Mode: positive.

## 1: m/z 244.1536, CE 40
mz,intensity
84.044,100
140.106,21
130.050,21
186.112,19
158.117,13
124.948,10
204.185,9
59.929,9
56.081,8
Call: Ion formula C12H22NO4+; adduct and structure open. Confidence 0.99. Elutes at 7.1 min.

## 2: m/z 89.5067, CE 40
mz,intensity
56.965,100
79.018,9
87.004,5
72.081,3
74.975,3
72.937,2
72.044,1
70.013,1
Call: No confident match or formula. Elutes at 7.1 min.

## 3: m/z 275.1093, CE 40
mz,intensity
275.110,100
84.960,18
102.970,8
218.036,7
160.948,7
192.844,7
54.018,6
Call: Not annotated. Elutes at 7.2 min.

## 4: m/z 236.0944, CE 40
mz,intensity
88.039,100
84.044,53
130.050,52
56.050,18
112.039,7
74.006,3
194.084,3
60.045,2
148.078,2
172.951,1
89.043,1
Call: Main product ions: 88.039 C3H6NO2+, 84.044 C4H6NO+. C9H18NO4S+; most likely C9H17NO4S as [M+H]+. No structure assigned. Class: Carboxylic acids and derivatives. Confidence 0.97. Elutes at 7.2 min.

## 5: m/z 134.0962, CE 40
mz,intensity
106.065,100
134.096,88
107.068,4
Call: Ion formula C9H12N+; adduct and structure open. Confidence 1.00. Elutes at 7.2 min.
Possible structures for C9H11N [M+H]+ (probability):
  0.29 1,2,3,4-Tetrahydroquinoline, c1ccc2c(c1)CCCN2
  0.71 not listed

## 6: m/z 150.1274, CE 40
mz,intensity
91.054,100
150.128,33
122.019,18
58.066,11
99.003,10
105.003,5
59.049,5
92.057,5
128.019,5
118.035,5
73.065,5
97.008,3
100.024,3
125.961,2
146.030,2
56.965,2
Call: Peaks explained: 91.054 C7H7+, 58.066 C3H8N+. Ion formula C10H16N+; adduct and structure open. Class: Benzene and substituted derivatives. Confidence 1.00. Elutes at 7.3 min.
Possible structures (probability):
  0.37 Benzyltrimethylammonium, C[N+](C)(C)Cc1ccccc1 as [M]+
  0.06 Methamphetamine, CNC(C)Cc1ccccc1 as [M+H]+
  0.57 not listed

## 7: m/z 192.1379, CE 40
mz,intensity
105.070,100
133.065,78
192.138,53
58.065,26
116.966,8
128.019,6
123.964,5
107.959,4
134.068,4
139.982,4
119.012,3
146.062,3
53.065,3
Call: Peaks explained: 133.065 C9H9O+, 105.070 C8H9+, 58.065 C3H8N+. Ion formula C12H18NO+; adduct and structure open. Confidence 0.91. Elutes at 7.3 min.
Possible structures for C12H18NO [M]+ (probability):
  0.30 (4-acetylphenyl)methyl-trimethylazanium, CC(=O)c1ccc(C[N+](C)(C)C)cc1
  0.70 not listed

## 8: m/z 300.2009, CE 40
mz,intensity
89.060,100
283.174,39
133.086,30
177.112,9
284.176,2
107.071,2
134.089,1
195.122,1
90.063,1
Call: Assigned ions: 283.174 C12H27O7+, 133.086 C6H13O3+, 89.060 C4H9O2+. [M+NH4]+ of C12H26O7: Hexaethylene glycol, OCCOCCOCCOCCOCCOCCO. Class: Organooxygen compounds. Confidence 0.94. Elutes at 7.3 min.
Possible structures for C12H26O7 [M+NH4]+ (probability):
  0.94 Hexaethylene glycol, OCCOCCOCCOCCOCCOCCO
  0.06 not listed

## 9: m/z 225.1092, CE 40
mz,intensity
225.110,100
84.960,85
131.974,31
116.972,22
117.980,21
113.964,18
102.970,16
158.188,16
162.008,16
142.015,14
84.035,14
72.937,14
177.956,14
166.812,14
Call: Unassigned. Elutes at 7.3 min.

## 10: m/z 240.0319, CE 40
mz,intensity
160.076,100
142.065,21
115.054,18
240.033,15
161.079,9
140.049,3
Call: Fragments: 160.076 C10H10NO+, 142.065 C10H8N+, 115.054 C9H7+. C10H10NO4S+; most likely C10H9NO4S as [M+H]+. No structure assigned. Confidence 0.99. Elutes at 7.4 min.
Possible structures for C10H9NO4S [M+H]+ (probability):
  0.09 Cc1cc(OS(=O)(=O)O)nc2ccccc12 (in silico)
  0.04 quinolin-2-ylmethyl hydrogen sulfate, O=S(=O)(O)OCc1ccc2ccccc2n1 (in silico)
  0.87 not listed

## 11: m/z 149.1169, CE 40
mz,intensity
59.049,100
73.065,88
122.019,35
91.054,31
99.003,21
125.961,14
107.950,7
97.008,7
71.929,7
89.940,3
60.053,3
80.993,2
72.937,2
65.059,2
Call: Main product ions: 73.065 C4H9O+, 59.049 C3H7O+. C7H17O3+; most likely C7H16O3 as [M+H]+. No structure assigned. Class: Organooxygen compounds. Confidence 0.98. Elutes at 7.5 min.

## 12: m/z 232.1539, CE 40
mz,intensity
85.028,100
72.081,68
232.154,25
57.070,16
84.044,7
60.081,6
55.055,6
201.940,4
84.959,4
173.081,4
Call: Main product ions: 85.028 C4H5O2+, 72.081 C4H10N+. Fragments are those of a acylcarnitine. Mass fits CAR 4:0, C11H21NO4, as [M+H]+. The spectrum gives chain length, not branching or attachment site. Elutes at 7.5 min.

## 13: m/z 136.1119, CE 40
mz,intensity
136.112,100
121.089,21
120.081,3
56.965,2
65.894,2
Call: Ion formula C9H14N+; adduct and structure open. Confidence 1.00. Elutes at 7.5 min.

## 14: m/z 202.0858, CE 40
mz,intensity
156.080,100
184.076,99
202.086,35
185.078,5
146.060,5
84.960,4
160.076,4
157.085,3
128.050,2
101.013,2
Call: Formula C12H11NO2 ([M+H]+), rings plus double bonds: 8. No structure assigned. Elutes at 7.5 min.

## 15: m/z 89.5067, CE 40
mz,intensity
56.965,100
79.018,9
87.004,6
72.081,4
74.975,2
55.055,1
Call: Not annotated. Elutes at 7.5 min.

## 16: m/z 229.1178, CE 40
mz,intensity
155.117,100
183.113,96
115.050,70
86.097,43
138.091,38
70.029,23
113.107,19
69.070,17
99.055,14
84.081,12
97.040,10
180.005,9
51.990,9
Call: Peaks explained: 183.113 C9H15N2O2+, 155.117 C8H15N2O+, 115.050 C4H7N2O2+, 86.097 C5H12N+. C10H17N2O4+; most likely C10H16N2O4 as [M+H]+. No structure assigned. Class: Carboxylic acids and derivatives. Confidence 0.80. Elutes at 7.5 min.

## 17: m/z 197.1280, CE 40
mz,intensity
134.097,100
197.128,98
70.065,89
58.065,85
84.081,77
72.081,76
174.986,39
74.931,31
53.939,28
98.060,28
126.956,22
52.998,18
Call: Fragment formulas: 134.097 C9H12N+, 70.065 C4H8N+. Ion formula C10H17N2O2+; adduct and structure open. Confidence 0.93. Elutes at 7.5 min.

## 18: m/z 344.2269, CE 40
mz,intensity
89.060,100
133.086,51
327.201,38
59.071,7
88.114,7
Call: Fragment formulas: 327.201 C14H31O8+, 133.086 C6H13O3+, 89.060 C4H9O2+. [M+NH4]+ of C14H30O8: heptaethylene glycol, OCCOCCOCCOCCOCCOCCOCCO. Class: Organooxygen compounds. Confidence 0.94. Elutes at 7.6 min.
Possible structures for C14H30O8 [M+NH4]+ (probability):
  0.94 heptaethylene glycol, OCCOCCOCCOCCOCCOCCOCCO
  0.06 not listed

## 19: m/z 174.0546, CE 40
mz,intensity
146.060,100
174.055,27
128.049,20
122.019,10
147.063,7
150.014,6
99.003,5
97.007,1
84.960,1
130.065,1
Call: Peaks explained: 146.060 C9H8NO+, 128.049 C9H6N+. C10H8NO2+; most likely C10H7NO2 as [M+H]+. No structure assigned. Confidence 0.97. Elutes at 7.6 min.
Possible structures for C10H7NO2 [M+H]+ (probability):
  0.46 2-quinolinecarboxylic acid, O=C(O)c1ccc2ccccc2n1
  0.54 not listed

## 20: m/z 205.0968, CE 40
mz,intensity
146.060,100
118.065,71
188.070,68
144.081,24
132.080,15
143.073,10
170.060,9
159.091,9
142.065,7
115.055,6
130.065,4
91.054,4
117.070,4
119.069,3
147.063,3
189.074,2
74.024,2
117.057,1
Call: The precursor loses H3N (ammonia) to 188.070. Tryptophan, C11H12N2O2, [M+H]+, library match (level 2). SMILES NC(Cc1c[nH]c2ccccc12)C(=O)O. Compound class: Organoheterocyclic compounds > Indoles and derivatives. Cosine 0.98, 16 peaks. Elutes at 7.6 min.

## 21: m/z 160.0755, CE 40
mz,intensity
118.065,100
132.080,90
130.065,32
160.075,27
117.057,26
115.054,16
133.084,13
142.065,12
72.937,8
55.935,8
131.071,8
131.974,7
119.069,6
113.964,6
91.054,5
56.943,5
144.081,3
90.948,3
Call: Fragments: 132.080 C9H10N+, 130.065 C9H8N+, 118.065 C8H8N+, 115.054 C9H7+. C10H10NO+; most likely C10H9NO as [M+H]+. No structure assigned. Class: Indoles and derivatives. Confidence 0.93. Elutes at 7.7 min.
Possible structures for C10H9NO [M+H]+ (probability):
  0.28 Indole-3-acetaldehyde, O=CCc1c[nH]c2ccccc12
  0.72 not listed

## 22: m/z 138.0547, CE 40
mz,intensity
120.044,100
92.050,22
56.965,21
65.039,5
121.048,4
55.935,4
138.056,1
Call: Main product ions: 120.044 C7H6NO+, 92.050 C6H6N+, 65.039 C5H5+. Ion formula C7H8NO2+; adduct and structure open. Confidence 1.00. Elutes at 7.7 min.

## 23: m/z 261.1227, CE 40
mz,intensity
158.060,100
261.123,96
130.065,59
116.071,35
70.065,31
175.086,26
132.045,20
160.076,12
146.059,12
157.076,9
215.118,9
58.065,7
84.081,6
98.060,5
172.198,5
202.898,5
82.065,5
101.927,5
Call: Fragment formulas: 158.060 C10H8NO+, 130.065 C9H8N+, 116.071 C5H10NO2+. Ion formula C14H17N2O3+; adduct and structure open. Class: Carboxylic acids and derivatives. Confidence 0.91. Elutes at 7.7 min.

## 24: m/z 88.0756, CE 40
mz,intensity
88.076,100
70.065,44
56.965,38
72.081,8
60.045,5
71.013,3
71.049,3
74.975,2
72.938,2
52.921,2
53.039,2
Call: Peaks explained: 71.049 C4H7O+, 70.065 C4H8N+, 60.045 C2H6NO+. C4H10NO+; most likely C4H9NO as [M+H]+. No structure assigned. Confidence 0.96. Elutes at 7.7 min.
Possible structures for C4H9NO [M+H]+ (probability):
  0.22 Morpholine, C1COCCN1
  0.10 2-(1-Aziridinyl)ethanol, OCCN1CC1
  0.10 Dimethylacetamide, CC(=O)N(C)C
  0.04 1-hydroxypyrrolidine, ON1CCCC1
  0.54 not listed

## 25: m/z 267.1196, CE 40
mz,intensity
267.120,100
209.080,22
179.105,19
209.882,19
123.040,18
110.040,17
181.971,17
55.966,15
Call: Not annotated. Elutes at 7.9 min.

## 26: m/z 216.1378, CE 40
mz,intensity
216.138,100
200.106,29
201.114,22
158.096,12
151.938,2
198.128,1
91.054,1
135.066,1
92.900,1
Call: Fragment formulas: 200.106 C13H14NO+, 158.096 C11H12N+. Ion formula C14H18NO+; adduct and structure open. Confidence 0.99. Elutes at 7.9 min.

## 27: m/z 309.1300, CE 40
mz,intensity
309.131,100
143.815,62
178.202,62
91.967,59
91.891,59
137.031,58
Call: No annotation. Elutes at 8.1 min.

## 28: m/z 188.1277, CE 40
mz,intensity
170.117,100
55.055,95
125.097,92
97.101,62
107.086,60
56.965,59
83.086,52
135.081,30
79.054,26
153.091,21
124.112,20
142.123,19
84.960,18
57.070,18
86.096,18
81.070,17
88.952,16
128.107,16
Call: Main product ions: 170.117 C9H16NO2+, 125.097 C8H13O+, 97.101 C7H13+, 55.055 C4H7+. C9H18NO3+; most likely C9H17NO3 as [M+H]+. No structure assigned. Class: Fatty Acyls. Confidence 0.90. Elutes at 8.2 min.
Possible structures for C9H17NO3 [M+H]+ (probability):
  0.41 9-amino-9-oxononanoic acid, NC(=O)CCCCCCCC(=O)O
  0.59 not listed

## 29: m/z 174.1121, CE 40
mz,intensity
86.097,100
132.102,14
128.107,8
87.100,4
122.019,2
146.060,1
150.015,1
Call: Losses: C2H2O (ketene) to 132.102, CH2O2 (formic acid (or H2O + CO)) to 128.107. Diagnostic: 86.097 leucine/isoleucine immonium. [M+H]+, C8H15NO3, CC(=O)NC(CC(C)C)C(=O)O, N-acetyl-l-leucine [level 2] The isomer N-Acetyl-D-allo-isoleucine (CCC(C)C(NC(C)=O)C(=O)O) fits about as well. Compound class: Carboxylic acids and derivatives. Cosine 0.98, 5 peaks. Elutes at 8.3 min.

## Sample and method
Species: Canis lupus familiaris
Acquired on: Thermo Q Exactive Orbitrap
This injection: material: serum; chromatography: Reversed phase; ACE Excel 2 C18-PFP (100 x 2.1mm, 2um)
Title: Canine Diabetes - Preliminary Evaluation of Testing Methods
